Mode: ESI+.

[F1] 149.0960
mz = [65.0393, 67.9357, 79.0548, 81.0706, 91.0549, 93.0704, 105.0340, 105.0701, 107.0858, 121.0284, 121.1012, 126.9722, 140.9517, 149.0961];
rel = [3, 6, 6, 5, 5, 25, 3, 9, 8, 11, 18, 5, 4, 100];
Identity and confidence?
Composition C10H13O+; not identified further. Retention 379 s.

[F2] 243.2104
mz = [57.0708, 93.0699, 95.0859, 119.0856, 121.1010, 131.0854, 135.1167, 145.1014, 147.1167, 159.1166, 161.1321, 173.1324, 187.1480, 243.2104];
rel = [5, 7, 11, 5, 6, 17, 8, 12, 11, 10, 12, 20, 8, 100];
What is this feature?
Composition C18H27+; not identified further. Retention 404 s.

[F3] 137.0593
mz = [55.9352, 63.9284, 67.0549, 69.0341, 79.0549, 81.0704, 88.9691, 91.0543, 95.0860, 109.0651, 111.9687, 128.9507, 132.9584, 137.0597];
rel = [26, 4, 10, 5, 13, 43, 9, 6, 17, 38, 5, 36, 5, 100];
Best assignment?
Composition C8H9O2+; not identified further. Retention 425 s.

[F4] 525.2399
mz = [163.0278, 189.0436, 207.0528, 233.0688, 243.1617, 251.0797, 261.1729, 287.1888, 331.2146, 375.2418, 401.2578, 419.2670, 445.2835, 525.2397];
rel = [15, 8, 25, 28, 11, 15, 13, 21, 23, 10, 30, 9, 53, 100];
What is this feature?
Unknown. Retention 391 s.

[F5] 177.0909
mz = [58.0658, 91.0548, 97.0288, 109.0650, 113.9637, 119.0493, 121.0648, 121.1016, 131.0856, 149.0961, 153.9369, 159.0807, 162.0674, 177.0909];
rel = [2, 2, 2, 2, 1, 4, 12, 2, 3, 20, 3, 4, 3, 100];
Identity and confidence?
Composition C11H13O2+; not identified further. Retention 473 s.

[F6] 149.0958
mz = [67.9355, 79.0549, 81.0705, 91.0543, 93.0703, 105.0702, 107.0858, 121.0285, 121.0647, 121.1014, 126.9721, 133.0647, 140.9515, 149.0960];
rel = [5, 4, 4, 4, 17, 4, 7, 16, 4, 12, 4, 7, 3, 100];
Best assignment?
Composition C10H13O+; not identified further. Retention 337 s.

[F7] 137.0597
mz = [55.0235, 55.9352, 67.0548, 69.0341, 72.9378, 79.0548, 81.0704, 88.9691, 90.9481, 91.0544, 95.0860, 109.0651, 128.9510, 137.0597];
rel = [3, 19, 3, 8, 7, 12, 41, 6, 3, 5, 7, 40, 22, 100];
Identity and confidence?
Main product ions: 109.0651 C7H9O+, 81.0704 C6H9+, 79.0548 C6H7+. Composition C8H9O2+; not identified further. Retention 489 s.

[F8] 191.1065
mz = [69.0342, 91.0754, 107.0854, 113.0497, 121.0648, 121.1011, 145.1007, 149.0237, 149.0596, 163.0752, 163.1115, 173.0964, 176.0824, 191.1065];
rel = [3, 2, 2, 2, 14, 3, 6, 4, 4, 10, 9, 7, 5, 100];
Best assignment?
Composition C12H15O2+; not identified further. Retention 474 s.

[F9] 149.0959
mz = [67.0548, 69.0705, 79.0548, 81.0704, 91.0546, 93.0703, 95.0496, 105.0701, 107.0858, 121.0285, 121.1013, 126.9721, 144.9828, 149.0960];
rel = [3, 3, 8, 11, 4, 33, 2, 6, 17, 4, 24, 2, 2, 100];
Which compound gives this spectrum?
Main product ions: 121.1013 C9H13+, 107.0858 C8H11+, 93.0703 C7H9+. Composition C10H13O+; not identified further. Retention 416 s.

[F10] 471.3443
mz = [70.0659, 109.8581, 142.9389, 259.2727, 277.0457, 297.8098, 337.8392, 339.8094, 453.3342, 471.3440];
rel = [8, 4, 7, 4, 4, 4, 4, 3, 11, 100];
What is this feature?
Unknown. Retention 444 s.

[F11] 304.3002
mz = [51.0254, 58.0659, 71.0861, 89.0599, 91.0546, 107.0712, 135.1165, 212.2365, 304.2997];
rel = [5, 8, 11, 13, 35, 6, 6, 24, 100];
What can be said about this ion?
Fragment formulas: 212.2365 C14H30N+, 91.0546 C7H7+. Benzododecinium, CCCCCCCCCCCC[N+](C)(C)Cc1ccccc1 or a close isomer (C21H38N, [M]+). Retention 432 s.
Candidates for C21H38N [M]+, with the chance of each: Benzododecinium, CCCCCCCCCCCC[N+](C)(C)Cc1ccccc1, p=100% | not listed, p=0%

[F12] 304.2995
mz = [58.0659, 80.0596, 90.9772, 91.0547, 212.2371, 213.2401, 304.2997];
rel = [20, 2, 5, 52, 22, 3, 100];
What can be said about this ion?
Benzododecinium, CCCCCCCCCCCC[N+](C)(C)Cc1ccccc1 or a close isomer (C21H38N, [M]+). Retention 710 s.
Candidates for C21H38N [M]+, with the chance of each: Benzododecinium, CCCCCCCCCCCC[N+](C)(C)Cc1ccccc1, p=97% | not listed, p=3%

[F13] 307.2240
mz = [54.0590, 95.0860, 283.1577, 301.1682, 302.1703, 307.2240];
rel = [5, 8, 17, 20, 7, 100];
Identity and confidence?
No annotation. Retention 407 s.

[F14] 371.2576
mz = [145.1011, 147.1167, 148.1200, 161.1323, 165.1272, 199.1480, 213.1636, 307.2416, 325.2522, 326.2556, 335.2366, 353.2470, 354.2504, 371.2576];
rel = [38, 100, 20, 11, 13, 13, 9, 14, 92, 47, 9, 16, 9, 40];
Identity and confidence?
Composition C24H35O3+; not identified further. Retention 329 s.
Candidates for C24H34O3 [M+H]+, with the chance of each: CC(CCC(=O)O)C1CCC2C3C=CC4C=CCCC4(C)C3CC(=O)C12C (in silico), p=10% | 3-Oxo-5beta-chola-8(14),11-dien-24-oic Acid, CC(CCC(=O)O)C1CCC2=C3CCC4CC(=O)CCC4(C)C3C=CC21C, p=4% | not listed, p=86%

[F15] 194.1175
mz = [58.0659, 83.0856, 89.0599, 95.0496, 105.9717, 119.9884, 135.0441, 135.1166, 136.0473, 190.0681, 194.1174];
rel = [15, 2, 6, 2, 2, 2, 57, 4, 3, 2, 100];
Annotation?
Main product ions: 135.1166 C10H15+, 135.0441 C8H7O2+, 58.0659 C3H8N+. Composition C11H16NO2+; not identified further. Retention 387 s.
Candidates for C11H16NO2 [M]+, with the chance of each: (4-carboxyphenyl)methyl-trimethylazanium, C[N+](C)(C)Cc1ccc(C(=O)O)cc1, p=15% | not listed, p=85%

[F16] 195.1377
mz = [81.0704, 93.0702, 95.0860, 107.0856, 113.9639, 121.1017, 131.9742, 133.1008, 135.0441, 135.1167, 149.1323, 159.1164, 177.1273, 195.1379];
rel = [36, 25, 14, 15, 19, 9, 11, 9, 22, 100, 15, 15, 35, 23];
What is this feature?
Composition C12H19O2+; not identified further. Retention 404 s.

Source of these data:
Species: Rattus norvegicus
Mass spectrometer: Q Exactive
Run details: extract: methanol-water methanol-water (1:1); treatment: control diet; method: C18 reverse phase, positive mode, Q Exactive; material: feces; latitude and longitude as deposited: 42.06 N, 87.67 W; strain: Sprague Dawley; time: time point 2
Dataset: ONR Primary - Stool and Plasma
Repository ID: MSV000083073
